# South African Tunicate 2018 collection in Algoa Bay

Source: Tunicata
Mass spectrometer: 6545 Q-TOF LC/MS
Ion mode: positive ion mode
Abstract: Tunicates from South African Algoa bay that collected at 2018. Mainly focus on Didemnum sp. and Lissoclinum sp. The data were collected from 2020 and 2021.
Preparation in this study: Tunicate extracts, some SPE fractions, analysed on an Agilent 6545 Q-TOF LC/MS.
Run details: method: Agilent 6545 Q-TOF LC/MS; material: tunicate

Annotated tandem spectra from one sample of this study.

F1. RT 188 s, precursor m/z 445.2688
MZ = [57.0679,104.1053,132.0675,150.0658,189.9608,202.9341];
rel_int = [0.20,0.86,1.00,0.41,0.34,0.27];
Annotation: Unknown.

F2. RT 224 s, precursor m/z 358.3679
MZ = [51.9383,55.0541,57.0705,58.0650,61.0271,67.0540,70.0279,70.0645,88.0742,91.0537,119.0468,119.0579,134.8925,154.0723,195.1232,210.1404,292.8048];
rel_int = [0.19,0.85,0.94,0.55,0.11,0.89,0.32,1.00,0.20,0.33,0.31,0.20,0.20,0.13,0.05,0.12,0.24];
assignment = ["","C4H7+","C4H9+","C3H8N+","","C5H7+","","C4H8N+","","","","","","","","",""]
Annotation: Composition C22H48NO2+; not identified further. (p = 0.92).
Possible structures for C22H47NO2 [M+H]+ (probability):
  Stearyldiethanolamine, CCCCCCCCCCCCCCCCCCN(CCO)CCO 0.16
  not listed 0.84

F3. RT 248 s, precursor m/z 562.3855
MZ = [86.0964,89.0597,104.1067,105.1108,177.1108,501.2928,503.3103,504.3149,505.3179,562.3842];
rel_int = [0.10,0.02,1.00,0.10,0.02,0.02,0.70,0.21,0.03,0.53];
assignment = ["C5H12N+","","C5H14NO+","","","","C24H49NaO7P+ (loss of C3H9N)","","","C27H58NNaO7P+ (precursor)"]
Annotation: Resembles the [M+Na]+ spectrum of LPC O-18:0 (m/z 532.3737); the precursor differs by +CH2O. Ion C27H58NNaO7P+, neutral C27H58NO7P.

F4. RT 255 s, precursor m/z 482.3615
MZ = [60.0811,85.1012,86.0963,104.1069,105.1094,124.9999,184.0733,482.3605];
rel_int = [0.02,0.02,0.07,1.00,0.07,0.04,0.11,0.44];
assignment = ["C3H10N+","","C5H12N+","C5H14NO+","","C2H6O4P+","C5H15NO4P+","C24H53NO6P+ (precursor)"]
Annotation: C24H52NO6P, seen as [M+H]+: LPC O-16:0.

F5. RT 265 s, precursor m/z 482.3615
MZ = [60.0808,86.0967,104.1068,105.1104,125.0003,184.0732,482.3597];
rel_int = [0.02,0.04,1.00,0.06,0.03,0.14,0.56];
assignment = ["C3H10N+","C5H12N+","C5H14NO+","","C2H6O4P+","C5H15NO4P+","C24H53NO6P+ (precursor)"]
Annotation: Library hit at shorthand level: LPC O-16:0 | C24H52NO6P | [M+H]+. Branching and the place of the chain on the backbone are not determined.

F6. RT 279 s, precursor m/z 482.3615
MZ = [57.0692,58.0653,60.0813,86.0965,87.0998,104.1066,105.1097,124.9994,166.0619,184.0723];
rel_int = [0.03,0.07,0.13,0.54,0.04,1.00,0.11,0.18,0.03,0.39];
assignment = ["C4H9+","","C3H10N+","C5H12N+","","C5H14NO+","","C2H6O4P+","","C5H15NO4P+"]
Annotation: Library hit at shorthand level: LPC O-16:0 | C24H52NO6P | [M+H]+.

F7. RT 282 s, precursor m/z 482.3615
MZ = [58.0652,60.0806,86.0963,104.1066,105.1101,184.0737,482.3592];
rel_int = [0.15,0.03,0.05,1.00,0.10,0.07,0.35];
assignment = ["","C3H10N+","C5H12N+","C5H14NO+","","C5H15NO4P+","C24H53NO6P+ (precursor)"]
Annotation: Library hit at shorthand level: LPC O-16:0 | C24H52NO6P | [M+H]+.

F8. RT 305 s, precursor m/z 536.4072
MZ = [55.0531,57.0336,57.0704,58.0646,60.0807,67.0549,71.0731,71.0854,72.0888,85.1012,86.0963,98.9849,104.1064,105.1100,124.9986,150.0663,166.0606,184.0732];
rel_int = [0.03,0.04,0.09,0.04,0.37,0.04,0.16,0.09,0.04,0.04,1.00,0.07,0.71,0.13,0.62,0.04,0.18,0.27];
assignment = ["","C3H5O+","C4H9+","C3H8N+","C3H10N+","C5H7+","","C5H11+","","","C5H12N+","H4O4P+","C5H14NO+","","C2H6O4P+","","","C5H15NO4P+"]
Annotation: Likely formula C28H58NO6P ([M+H]+, ion C28H59NO6P+). (p = 0.90).
Possible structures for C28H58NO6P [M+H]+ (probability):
  CCCCCCCCCCCCCCCCCCOCC(CP(=O)([O-])OCC[N+](C)(C)C)OC(C)=O 0.06
  CCCCCCCCCCCCC=CCCCCCOCC(COP(=O)([O-])OCC[N+](C)(C)C)OC 0.05
  not listed 0.89

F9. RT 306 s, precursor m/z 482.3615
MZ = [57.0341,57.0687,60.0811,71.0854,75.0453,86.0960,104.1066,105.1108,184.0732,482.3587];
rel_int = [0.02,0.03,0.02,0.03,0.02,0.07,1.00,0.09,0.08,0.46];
assignment = ["","C4H9+","C3H10N+","C5H11+","","C5H12N+","C5H14NO+","","C5H15NO4P+","C24H53NO6P+ (precursor)"]
Annotation: LPC O-16:0, C24H52NO6P, [M+H]+ (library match).

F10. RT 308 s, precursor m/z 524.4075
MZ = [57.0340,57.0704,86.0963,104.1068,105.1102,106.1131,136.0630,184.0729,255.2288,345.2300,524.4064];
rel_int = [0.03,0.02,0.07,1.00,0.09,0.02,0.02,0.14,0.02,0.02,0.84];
assignment = ["","","C5H12N+","C5H14NO+","","","","C5H15NO4P+","","","C27H59NO6P+ (precursor)"]
Annotation: Composition C27H59NO6P+; not identified further. (p = 1.00)

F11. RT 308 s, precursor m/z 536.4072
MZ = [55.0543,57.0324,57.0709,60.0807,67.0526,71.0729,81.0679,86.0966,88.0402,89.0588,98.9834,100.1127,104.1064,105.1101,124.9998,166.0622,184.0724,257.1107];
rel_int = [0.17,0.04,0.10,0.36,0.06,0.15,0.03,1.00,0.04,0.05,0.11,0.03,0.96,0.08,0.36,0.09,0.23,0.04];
assignment = ["C4H7+","","","C3H10N+","","","","C5H12N+","","","H4O4P+","","C5H14NO+","","C2H6O4P+","C5H13NO3P+","C5H15NO4P+",""]
Annotation: Likely formula C28H58NO6P ([M+H]+, ion C28H59NO6P+). (p = 0.90).
Possible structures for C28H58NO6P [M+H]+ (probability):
  CCCCCCCCCCCCCCCCCCOCC(CP(=O)([O-])OCC[N+](C)(C)C)OC(C)=O 0.06
  CCCCCCCCCCCCC=CCCCCCOCC(COP(=O)([O-])OCC[N+](C)(C)C)OC 0.05
  not listed 0.89

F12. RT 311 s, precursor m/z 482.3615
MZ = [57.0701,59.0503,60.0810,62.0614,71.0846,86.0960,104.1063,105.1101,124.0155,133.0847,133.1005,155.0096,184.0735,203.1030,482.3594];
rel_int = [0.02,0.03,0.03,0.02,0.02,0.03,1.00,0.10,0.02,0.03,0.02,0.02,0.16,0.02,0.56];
assignment = ["C4H9+","","C3H10N+","","C5H11+","C5H12N+","C5H14NO+","","","","","","C5H15NO4P+","","C24H53NO6P+ (precursor)"]
Annotation: LPC O-16:0, C24H52NO6P, [M+H]+ (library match). Alternative with the same formula: PC O-16:0.

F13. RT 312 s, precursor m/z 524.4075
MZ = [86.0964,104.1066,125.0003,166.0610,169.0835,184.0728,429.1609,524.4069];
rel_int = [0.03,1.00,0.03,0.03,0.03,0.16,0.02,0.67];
assignment = ["","C5H14NO+","","","","C5H15NO4P+","","C27H59NO6P+ (precursor)"]
Annotation: Composition C27H59NO6P+; not identified further. (p = 1.00)

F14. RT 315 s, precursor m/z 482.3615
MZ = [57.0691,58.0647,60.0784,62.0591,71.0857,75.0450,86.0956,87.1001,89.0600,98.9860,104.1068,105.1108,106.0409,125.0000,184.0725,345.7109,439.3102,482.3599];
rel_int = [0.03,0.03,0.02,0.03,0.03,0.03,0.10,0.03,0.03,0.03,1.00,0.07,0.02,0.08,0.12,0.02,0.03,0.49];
assignment = ["C4H9+","","","","C5H11+","","C5H12N+","","","","C5H14NO+","","","C2H6O4P+","C5H15NO4P+","","","C24H53NO6P+ (precursor)"]
Annotation: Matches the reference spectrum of LPC O-16:0: C24H52NO6P, ion [M+H]+.

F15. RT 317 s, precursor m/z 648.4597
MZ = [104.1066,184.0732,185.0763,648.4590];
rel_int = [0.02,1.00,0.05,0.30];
assignment = ["","C5H15NO4P+","","C34H67NO8P+ (precursor)"]
Annotation: [M+H]+ of PC 26:1, C34H66NO8P (rule-based lipid annotation).

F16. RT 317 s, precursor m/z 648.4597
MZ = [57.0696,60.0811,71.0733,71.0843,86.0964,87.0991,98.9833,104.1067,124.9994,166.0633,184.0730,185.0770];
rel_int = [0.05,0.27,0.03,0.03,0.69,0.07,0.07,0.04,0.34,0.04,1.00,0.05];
assignment = ["C4H9+","C3H10N+","","","C5H12N+","","H4O4P+","C5H14NO+","C2H6O4P+","","C5H15NO4P+",""]
Annotation: Lipid: PC 26:1 (C34H66NO8P, [M+H]+).

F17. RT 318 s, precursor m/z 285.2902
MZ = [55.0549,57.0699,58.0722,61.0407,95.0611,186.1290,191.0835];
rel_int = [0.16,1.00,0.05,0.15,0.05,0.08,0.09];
assignment = ["C4H7+","C4H9+","","","","",""]
Annotation: Likely formula C17H36N2O ([M+H]+, ion C17H37N2O+). (p = 0.95)

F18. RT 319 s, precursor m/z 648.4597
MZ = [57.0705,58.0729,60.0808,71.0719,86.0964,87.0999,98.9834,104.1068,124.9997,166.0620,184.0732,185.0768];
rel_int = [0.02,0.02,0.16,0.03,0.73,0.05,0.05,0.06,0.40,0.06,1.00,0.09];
assignment = ["","","C3H10N+","","C5H12N+","","H4O4P+","C5H14NO+","C2H6O4P+","C5H13NO3P+","C5H15NO4P+",""]
Annotation: Lipid: PC 26:1 (C34H66NO8P, [M+H]+). Only the total of carbons and double bonds is known.

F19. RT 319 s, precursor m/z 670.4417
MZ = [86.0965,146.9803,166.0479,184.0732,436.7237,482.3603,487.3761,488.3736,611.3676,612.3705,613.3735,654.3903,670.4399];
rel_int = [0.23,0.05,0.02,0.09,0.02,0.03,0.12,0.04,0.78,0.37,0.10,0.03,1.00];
assignment = ["C5H12N+","C2H5NaO4P+","","","","","","","C31H57NaO8P+ (loss of C3H9N)","","","","C34H66NNaO8P+ (precursor)"]
Annotation: [M+Na]+ of PC 26:1, C34H66NO8P. (p = 0.93)

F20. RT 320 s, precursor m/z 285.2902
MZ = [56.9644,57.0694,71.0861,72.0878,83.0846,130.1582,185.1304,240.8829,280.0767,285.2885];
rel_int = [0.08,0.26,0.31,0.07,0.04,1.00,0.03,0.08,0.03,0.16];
assignment = ["","C4H9+","C5H11+","","C6H11+","C8H20N+","","","","C17H37N2O+ (precursor)"]
Annotation: Likely formula C17H36N2O ([M+H]+, ion C17H37N2O+). (p = 0.97).
Possible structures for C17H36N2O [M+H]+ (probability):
  1,3-dioctylurea, CCCCCCCCNC(=O)NCCCCCCCC 0.17
  not listed 0.83

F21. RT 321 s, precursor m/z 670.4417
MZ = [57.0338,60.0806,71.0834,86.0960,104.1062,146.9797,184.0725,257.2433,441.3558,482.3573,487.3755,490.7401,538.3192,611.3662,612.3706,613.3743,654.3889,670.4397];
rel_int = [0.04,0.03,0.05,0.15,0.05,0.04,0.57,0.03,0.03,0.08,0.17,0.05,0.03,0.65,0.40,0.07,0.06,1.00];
assignment = ["C3H5O+","C3H10N+","","C5H12N+","C5H14NO+","","","","","C24H53NO6P+","","","","C31H57NaO8P+ (loss of C3H9N)","","","","C34H66NNaO8P+ (precursor)"]
Annotation: [M+Na]+ of PC 26:1, C34H66NO8P. (p = 0.92)

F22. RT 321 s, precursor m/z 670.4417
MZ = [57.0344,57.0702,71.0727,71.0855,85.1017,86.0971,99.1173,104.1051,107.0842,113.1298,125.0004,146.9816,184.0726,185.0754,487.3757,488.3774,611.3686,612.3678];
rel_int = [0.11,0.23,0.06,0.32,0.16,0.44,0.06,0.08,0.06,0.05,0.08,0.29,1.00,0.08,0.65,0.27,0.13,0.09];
assignment = ["","C4H9+","","C5H11+","C6H13+","C5H12N+","C7H15+","","","","C2H6O4P+","C2H5NaO4P+","","","","","C31H57NaO8P+ (loss of C3H9N)",""]
Annotation: Composition C34H66NNaO8P+; not identified further. (p = 0.96)

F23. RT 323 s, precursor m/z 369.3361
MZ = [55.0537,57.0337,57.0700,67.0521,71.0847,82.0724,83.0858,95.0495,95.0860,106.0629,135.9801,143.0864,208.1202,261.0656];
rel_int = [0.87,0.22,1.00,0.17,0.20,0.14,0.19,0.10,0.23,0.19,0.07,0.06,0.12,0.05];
assignment = ["C4H7+","C3H5O+","C4H9+","","C5H11+","","C6H11+","C6H7O+","C7H11+","","","","",""]
Annotation: Tentative composition C23H45O3+. (p = 0.85)

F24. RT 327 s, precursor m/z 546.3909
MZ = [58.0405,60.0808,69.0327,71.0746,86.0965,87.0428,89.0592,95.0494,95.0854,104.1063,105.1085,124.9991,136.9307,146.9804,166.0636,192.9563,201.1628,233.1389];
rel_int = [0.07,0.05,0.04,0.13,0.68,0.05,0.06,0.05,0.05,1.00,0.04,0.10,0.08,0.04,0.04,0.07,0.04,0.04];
assignment = ["","C3H10N+","C4H5O+","","C5H12N+","C4H7O2+","","C6H7O+","C7H11+","C5H14NO+","","","","C2H5NaO4P+","","","",""]
Annotation: Likely formula C27H58NO6P ([M+Na]+, ion C27H58NNaO6P+). (p = 0.94)

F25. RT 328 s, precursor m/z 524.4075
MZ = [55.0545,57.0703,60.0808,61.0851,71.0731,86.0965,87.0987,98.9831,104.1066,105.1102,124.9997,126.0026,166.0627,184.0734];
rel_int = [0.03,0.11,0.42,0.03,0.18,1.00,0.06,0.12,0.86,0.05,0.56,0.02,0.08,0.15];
assignment = ["","C4H9+","C3H10N+","","","C5H12N+","","H4O4P+","C5H14NO+","","C2H6O4P+","","C5H13NO3P+","C5H15NO4P+"]
Annotation: Composition C27H59NO6P+; not identified further. (p = 1.00)

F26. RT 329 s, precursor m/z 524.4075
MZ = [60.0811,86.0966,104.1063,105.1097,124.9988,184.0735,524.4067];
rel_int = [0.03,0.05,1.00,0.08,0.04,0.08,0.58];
assignment = ["","C5H12N+","C5H14NO+","","C2H6O4P+","C5H15NO4P+","C27H59NO6P+ (precursor)"]
Annotation: Composition C27H59NO6P+; not identified further. (p = 1.00)

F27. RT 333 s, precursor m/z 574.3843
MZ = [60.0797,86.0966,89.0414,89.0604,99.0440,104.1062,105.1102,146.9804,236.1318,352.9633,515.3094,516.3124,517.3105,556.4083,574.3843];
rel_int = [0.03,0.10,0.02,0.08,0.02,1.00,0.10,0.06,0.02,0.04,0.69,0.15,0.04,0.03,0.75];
assignment = ["C3H10N+","C5H12N+","","","","C5H14NO+","","C2H5NaO4P+","","","C25H49NaO7P+ (loss of C3H9N)","","","","C28H58NNaO7P+ (precursor)"]
Annotation: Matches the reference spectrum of LPC 20:0: C28H58NO7P, ion [M+Na]+.

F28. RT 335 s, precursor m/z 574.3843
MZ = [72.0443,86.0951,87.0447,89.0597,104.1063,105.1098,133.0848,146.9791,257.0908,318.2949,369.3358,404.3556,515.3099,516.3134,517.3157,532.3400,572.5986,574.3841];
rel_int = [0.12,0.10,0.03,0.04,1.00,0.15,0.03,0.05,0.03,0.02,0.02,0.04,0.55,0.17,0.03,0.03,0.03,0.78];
assignment = ["","","","","C5H14NO+","","","","","","C23H45O3+","","C25H49NaO7P+ (loss of C3H9N)","","","","","C28H58NNaO7P+ (precursor)"]
Annotation: [M+Na]+ of C28H58NO7P. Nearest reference: LPC 20:0; the fit is partial.

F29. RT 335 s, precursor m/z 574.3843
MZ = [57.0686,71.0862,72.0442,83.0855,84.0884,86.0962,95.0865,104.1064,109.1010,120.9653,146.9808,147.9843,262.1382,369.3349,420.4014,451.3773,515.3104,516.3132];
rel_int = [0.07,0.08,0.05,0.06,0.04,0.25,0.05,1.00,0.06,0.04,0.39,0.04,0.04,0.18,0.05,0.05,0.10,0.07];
assignment = ["","C5H11+","C3H6NO+","C6H11+","","C5H12N+","","C5H14NO+","C8H13+","","C2H5NaO4P+","","","C23H45O3+","","","C25H49NaO7P+ (loss of C3H9N)",""]
Annotation: Likely formula C28H58NO7P ([M+Na]+, ion C28H58NNaO7P+). Class: Glycerophospholipids. (p = 0.95)
